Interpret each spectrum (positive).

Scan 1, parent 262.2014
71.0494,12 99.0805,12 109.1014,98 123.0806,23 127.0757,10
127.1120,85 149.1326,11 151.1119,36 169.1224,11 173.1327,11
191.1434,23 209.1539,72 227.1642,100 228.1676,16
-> Fragments: 227.1642 C13H23O3+, 209.1539 C13H21O2+, 151.1119 C10H15O+, 127.1120 C8H15O+, 123.0806 C8H11O+, 109.1014 C8H13+. Likely formula C13H24O4 ([M+NH4]+, ion C13H28NO4+). Estimated probability 0.99. It comes off at 2.8 min.
Candidates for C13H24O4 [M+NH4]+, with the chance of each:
0.11 CC(=O)CCC(O)C1(C)CCC(C(C)(C)O)O1
0.89 not listed

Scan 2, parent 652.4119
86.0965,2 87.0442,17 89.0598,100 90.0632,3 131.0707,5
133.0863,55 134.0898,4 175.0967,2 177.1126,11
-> Fragment formulas: 133.0863 C6H13O3+, 89.0598 C4H9O2+, 87.0442 C4H7O2+. Tentative: HO-PEG14-OH (C28H58O15, [M+NH4]+), C(COCCOCCOCCOCCOCCOCCOCCOCCOCCOCCOCCOCCO)OCCO, or a close isomer. It comes off at 2.8 min.

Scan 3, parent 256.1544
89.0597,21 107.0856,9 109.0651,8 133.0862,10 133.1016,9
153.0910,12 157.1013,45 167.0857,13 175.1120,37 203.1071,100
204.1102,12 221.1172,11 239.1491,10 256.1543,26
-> Fragment formulas: 203.1071 C13H15O2+, 175.1120 C12H15O+, 167.0857 C13H11+, 157.1013 C12H13+, 153.0910 C9H13O2+, 89.0597 C4H9O2+. Likely formula C13H18O4 ([M+NH4]+, ion C13H22NO4+). Estimated probability 0.85. It comes off at 2.8 min.

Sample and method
Organism: Homo sapiens
Acquired on: Q Exactive
Study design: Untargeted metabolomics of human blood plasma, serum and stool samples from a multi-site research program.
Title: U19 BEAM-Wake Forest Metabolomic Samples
